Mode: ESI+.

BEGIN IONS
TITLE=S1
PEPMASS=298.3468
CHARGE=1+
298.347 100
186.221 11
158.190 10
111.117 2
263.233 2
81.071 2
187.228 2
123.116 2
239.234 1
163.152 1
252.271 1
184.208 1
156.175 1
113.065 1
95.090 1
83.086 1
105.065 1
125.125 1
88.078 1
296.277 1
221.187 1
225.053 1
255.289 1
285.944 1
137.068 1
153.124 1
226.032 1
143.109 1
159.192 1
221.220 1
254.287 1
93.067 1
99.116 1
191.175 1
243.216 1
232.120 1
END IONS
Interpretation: Ion formula C20H44N+; adduct and structure open. RT = 5.4 min.
Fragment ions: m/z 83.086 C6H11+ | m/z 99.116 C7H15+ | m/z 111.117 C8H15+ | m/z 156.175 C10H22N+ | m/z 158.190 C10H24N+ | m/z 186.221 C12H28N+ | m/z 298.347 C20H44N+ precursor

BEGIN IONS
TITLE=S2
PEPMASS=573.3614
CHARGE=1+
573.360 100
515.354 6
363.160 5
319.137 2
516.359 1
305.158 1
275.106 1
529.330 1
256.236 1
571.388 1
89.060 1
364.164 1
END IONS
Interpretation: Ion C28H54NaO10+, likely [M+Na]+ of C28H54O10; structure open. RT = 5.1 min.
Fragment ions: m/z 89.060 C4H9O2+ | m/z 363.160 C14H28NaO9+ | m/z 529.330 C26H50NaO9+ (loss of C2H4O) | m/z 573.360 C28H54NaO10+ precursor
Structure candidates for C28H54O10 [M+Na]+, most likely first: CCCCCCCCCCCCCC(=O)OCCOCCOCCOCCOCCOCCOCC(=O)O (in silico), p=22% | not listed, p=78%

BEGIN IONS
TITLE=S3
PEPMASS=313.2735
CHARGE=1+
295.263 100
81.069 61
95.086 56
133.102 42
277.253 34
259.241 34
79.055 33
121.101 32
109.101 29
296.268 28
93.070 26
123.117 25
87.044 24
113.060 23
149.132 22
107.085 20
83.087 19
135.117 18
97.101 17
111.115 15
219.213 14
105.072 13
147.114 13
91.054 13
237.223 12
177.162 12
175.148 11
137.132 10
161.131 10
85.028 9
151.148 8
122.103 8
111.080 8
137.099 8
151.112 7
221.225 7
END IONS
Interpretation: Ion C19H37O3+, likely [M+H]+ of C19H36O3; structure open. RT = 4.7 min.
Fragment ions: m/z 79.055 C6H7+ | m/z 81.069 C6H9+ | m/z 85.028 C4H5O2+ | m/z 87.044 C4H7O2+ | m/z 91.054 C7H7+ | m/z 93.070 C7H9+ | m/z 95.086 C7H11+ | m/z 97.101 C7H13+ | m/z 107.085 C8H11+ | m/z 109.101 C8H13+ | m/z 111.080 C7H11O+ | m/z 111.115 C8H15+ | m/z 113.060 C6H9O2+ | m/z 121.101 C9H13+ | m/z 123.117 C9H15+ | m/z 133.102 C10H13+ | m/z 135.117 C10H15+ | m/z 137.132 C10H17+ | m/z 149.132 C11H17+ | m/z 151.112 C10H15O+ | m/z 151.148 C11H19+ | m/z 161.131 C12H17+ | m/z 221.225 C16H29+ (loss of C3H8O3) | m/z 259.241 C19H31+ (loss of 3 H2O) | m/z 277.253 C19H33O+ (loss of 2 H2O) | m/z 295.263 C19H35O2+ (loss of H2O)

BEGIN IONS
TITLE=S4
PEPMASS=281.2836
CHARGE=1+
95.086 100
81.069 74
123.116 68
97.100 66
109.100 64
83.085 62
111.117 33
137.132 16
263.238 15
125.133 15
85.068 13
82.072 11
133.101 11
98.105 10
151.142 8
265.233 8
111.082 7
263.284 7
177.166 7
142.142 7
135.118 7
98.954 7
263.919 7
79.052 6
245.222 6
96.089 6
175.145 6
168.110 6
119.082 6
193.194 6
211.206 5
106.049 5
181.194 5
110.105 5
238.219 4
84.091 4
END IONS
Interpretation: Ion formula C19H37O+; adduct and structure open. RT = 5.5 min.
Fragment ions: m/z 81.069 C6H9+ | m/z 83.085 C6H11+ | m/z 95.086 C7H11+ | m/z 97.100 C7H13+ | m/z 109.100 C8H13+ | m/z 111.117 C8H15+ | m/z 123.116 C9H15+ | m/z 137.132 C10H17+ | m/z 181.194 C13H25+ | m/z 193.194 C14H25+ (loss of C5H12O) | m/z 211.206 C14H27O+ (loss of C5H10)

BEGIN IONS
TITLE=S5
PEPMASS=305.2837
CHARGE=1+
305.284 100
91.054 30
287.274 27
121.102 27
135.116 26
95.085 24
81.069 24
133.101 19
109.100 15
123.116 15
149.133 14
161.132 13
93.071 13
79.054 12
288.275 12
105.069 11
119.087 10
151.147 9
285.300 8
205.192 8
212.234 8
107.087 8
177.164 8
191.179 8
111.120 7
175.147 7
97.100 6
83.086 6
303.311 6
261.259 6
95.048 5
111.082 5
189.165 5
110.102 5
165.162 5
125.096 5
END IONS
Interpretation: Ion formula C21H37O+; adduct and structure open. RT = 5.2 min.
Fragment ions: m/z 79.054 C6H7+ | m/z 81.069 C6H9+ | m/z 83.086 C6H11+ | m/z 91.054 C7H7+ | m/z 93.071 C7H9+ | m/z 95.048 C6H7O+ | m/z 95.085 C7H11+ | m/z 97.100 C7H13+ | m/z 105.069 C8H9+ | m/z 109.100 C8H13+ | m/z 121.102 C9H13+ | m/z 123.116 C9H15+ | m/z 125.096 C8H13O+ | m/z 133.101 C10H13+ | m/z 135.116 C10H15+ | m/z 149.133 C11H17+ | m/z 151.147 C11H19+ | m/z 161.132 C12H17+ | m/z 165.162 C12H21+ | m/z 175.147 C13H19+ | m/z 177.164 C13H21+ | m/z 191.179 C14H23+ | m/z 287.274 C21H35+ (loss of H2O) | m/z 305.284 C21H37O+ precursor

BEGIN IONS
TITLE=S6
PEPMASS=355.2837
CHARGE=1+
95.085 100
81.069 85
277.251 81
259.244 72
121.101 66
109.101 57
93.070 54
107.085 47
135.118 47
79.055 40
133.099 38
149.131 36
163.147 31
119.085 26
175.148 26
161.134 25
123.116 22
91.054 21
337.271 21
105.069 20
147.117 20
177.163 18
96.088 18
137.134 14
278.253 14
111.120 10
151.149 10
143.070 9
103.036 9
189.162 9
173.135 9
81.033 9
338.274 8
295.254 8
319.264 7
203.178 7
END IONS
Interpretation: Ion C21H39O4+, likely [M+H]+ of C21H38O4; structure open. RT = 5.3 min.
Fragment ions: m/z 79.055 C6H7+ | m/z 81.033 C5H5O+ | m/z 81.069 C6H9+ | m/z 91.054 C7H7+ | m/z 93.070 C7H9+ | m/z 95.085 C7H11+ | m/z 105.069 C8H9+ | m/z 107.085 C8H11+ | m/z 109.101 C8H13+ | m/z 119.085 C9H11+ | m/z 121.101 C9H13+ | m/z 123.116 C9H15+ | m/z 143.070 C7H11O3+ | m/z 147.117 C11H15+ | m/z 149.131 C11H17+ | m/z 151.149 C11H19+ | m/z 163.147 C12H19+ | m/z 175.148 C13H19+ | m/z 177.163 C13H21+ | m/z 277.251 C19H33O+ (loss of C2H6O3) | m/z 319.264 C21H35O2+ (loss of 2 H2O) | m/z 337.271 C21H37O3+ (loss of H2O)

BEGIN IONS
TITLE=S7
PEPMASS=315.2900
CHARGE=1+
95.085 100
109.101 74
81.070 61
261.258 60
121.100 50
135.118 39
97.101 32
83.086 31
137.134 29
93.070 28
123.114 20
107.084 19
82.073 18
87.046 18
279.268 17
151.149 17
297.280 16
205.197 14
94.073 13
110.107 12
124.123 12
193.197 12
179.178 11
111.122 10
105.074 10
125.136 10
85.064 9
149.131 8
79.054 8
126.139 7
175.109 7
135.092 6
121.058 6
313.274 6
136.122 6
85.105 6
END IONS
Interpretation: Ion C19H39O3+, likely [M+H]+ of C19H38O3; structure open. RT = 5.1 min.
Fragment ions: m/z 79.054 C6H7+ | m/z 81.070 C6H9+ | m/z 83.086 C6H11+ | m/z 85.064 C5H9O+ | m/z 93.070 C7H9+ | m/z 95.085 C7H11+ | m/z 97.101 C7H13+ | m/z 107.084 C8H11+ | m/z 109.101 C8H13+ | m/z 121.100 C9H13+ | m/z 149.131 C11H17+ | m/z 261.258 C19H33+ (loss of 3 H2O) | m/z 279.268 C19H35O+ (loss of 2 H2O)

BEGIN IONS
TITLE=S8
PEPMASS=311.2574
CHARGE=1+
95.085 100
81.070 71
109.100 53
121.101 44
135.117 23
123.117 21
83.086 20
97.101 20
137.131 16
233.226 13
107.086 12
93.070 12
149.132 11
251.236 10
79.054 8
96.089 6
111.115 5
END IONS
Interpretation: Ion formula C19H35O3+; adduct and structure open. Class: Fatty Acyls. RT = 5.0 min.
Fragment ions: m/z 79.054 C6H7+ | m/z 81.070 C6H9+ | m/z 83.086 C6H11+ | m/z 93.070 C7H9+ | m/z 95.085 C7H11+ | m/z 97.101 C7H13+ | m/z 107.086 C8H11+ | m/z 109.100 C8H13+ | m/z 121.101 C9H13+ | m/z 123.117 C9H15+ | m/z 135.117 C10H15+ | m/z 137.131 C10H17+ | m/z 149.132 C11H17+ | m/z 233.226 C17H29+ (loss of C2H6O3) | m/z 251.236 C17H31O+ (loss of C2H4O2)

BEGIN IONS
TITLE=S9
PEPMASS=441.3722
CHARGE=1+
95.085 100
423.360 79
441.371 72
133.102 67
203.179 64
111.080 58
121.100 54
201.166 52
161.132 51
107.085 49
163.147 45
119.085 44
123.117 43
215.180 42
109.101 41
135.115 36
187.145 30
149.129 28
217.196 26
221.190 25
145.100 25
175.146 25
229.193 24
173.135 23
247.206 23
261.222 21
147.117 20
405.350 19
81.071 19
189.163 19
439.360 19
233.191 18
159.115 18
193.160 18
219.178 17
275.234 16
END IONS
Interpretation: Ion formula C30H49O2+; adduct and structure open. Class: Prenol lipids. RT = 5.4 min.
Fragment ions: m/z 81.071 C6H9+ | m/z 95.085 C7H11+ | m/z 107.085 C8H11+ | m/z 109.101 C8H13+ | m/z 111.080 C7H11O+ | m/z 119.085 C9H11+ | m/z 121.100 C9H13+ | m/z 123.117 C9H15+ | m/z 145.100 C11H13+ | m/z 147.117 C11H15+ | m/z 159.115 C12H15+ | m/z 161.132 C12H17+ | m/z 163.147 C12H19+ | m/z 189.163 C14H21+ | m/z 203.179 C15H23+ | m/z 215.180 C16H23+ | m/z 217.196 C16H25+ | m/z 221.190 C15H25O+ | m/z 229.193 C17H25+ | m/z 233.191 C16H25O+ | m/z 247.206 C17H27O+ | m/z 261.222 C18H29O+ | m/z 405.350 C30H45+ (loss of 2 H2O) | m/z 423.360 C30H47O+ (loss of H2O) | m/z 441.371 C30H49O2+ precursor

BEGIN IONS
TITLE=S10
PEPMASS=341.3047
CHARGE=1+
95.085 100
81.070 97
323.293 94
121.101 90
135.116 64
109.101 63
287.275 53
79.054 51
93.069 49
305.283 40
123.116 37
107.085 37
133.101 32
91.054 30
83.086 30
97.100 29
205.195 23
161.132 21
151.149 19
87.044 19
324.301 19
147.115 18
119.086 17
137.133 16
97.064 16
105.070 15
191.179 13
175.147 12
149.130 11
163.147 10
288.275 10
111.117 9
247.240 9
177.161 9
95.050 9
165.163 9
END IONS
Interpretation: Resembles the [M+H]+ spectrum of heptadeca-6,16-diene-1,2,4-triol (C=CCCCCCCCCC=CCC(O)CC(O)CO, m/z 285.2424); the precursor differs by +C4H8. Likely C21H40O3, observed as [M+H]+. The link is tentative. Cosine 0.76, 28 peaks. RT = 5.2 min.
Fragment ions: m/z 79.054 C6H7+ | m/z 81.070 C6H9+ | m/z 83.086 C6H11+ | m/z 87.044 C4H7O2+ | m/z 91.054 C7H7+ | m/z 93.069 C7H9+ | m/z 95.085 C7H11+ | m/z 105.070 C8H9+ | m/z 107.085 C8H11+ | m/z 109.101 C8H13+ | m/z 119.086 C9H11+ | m/z 121.101 C9H13+ | m/z 133.101 C10H13+ | m/z 135.116 C10H15+ | m/z 137.133 C10H17+ | m/z 151.149 C11H19+ | m/z 161.132 C12H17+ | m/z 163.147 C12H19+ | m/z 165.163 C12H21+ | m/z 175.147 C13H19+ | m/z 247.240 C18H31+ (loss of C3H10O3) | m/z 305.283 C21H37O+ (loss of 2 H2O) | m/z 323.293 C21H39O2+ (loss of H2O)

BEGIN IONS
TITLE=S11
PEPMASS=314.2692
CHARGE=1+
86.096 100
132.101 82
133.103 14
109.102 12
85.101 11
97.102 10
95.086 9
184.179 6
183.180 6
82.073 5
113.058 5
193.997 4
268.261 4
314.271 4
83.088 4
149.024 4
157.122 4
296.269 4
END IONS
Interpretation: Ion C18H36NO3+, likely [M+H]+ of C18H35NO3; structure open. Class: Carboxylic acids and derivatives. RT = 4.8 min.
Fragment ions: m/z 85.101 C6H13+ | m/z 86.096 C5H12N+ | m/z 95.086 C7H11+ | m/z 113.058 C6H9O2+ | m/z 132.101 C6H14NO2+ | m/z 157.122 C9H17O2+ | m/z 314.271 C18H36NO3+ precursor
Structure candidates for C18H35NO3 [M+H]+, most likely first: 2-(dodecanoylamino)-4-methylpentanoic acid, CCCCCCCCCCCC(=O)NC(CC(C)C)C(=O)O, p=30% | not listed, p=70%

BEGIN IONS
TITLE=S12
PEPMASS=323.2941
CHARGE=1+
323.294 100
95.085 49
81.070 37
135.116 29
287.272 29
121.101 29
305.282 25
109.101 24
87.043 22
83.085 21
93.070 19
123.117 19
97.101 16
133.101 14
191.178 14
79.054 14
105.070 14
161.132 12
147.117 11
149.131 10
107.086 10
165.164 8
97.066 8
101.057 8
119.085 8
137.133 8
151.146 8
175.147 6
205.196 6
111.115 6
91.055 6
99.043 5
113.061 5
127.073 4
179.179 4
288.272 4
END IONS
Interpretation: Ion formula C21H39O2+; adduct and structure open. May be an in-source fragment of S10. RT = 5.2 min.
Fragment ions: m/z 79.054 C6H7+ | m/z 81.070 C6H9+ | m/z 83.085 C6H11+ | m/z 87.043 C4H7O2+ | m/z 91.055 C7H7+ | m/z 93.070 C7H9+ | m/z 95.085 C7H11+ | m/z 97.066 C6H9O+ | m/z 97.101 C7H13+ | m/z 105.070 C8H9+ | m/z 107.086 C8H11+ | m/z 109.101 C8H13+ | m/z 111.115 C8H15+ | m/z 119.085 C9H11+ | m/z 121.101 C9H13+ | m/z 123.117 C9H15+ | m/z 133.101 C10H13+ | m/z 135.116 C10H15+ | m/z 147.117 C11H15+ | m/z 149.131 C11H17+ | m/z 161.132 C12H17+ | m/z 165.164 C12H21+ | m/z 175.147 C13H19+ | m/z 179.179 C13H23+ | m/z 191.178 C14H23+ | m/z 287.272 C21H35+ (loss of 2 H2O) | m/z 305.282 C21H37O+ (loss of H2O) | m/z 323.294 C21H39O2+ precursor

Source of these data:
Organism: Homo sapiens
MS platform: maXis
Preparation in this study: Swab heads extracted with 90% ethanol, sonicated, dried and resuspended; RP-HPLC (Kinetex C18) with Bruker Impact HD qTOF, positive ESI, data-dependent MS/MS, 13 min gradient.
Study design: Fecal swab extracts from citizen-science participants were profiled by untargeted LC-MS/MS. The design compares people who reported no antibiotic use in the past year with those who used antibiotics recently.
Method: RP C18 LC-MS/MS positive, maXis qTOF
Extract: 90% ethanol
Material: feces (swab extract)
Title: AMG 500 antibiotics 09222016
Keywords: Fecal, American Gut, antibiotic
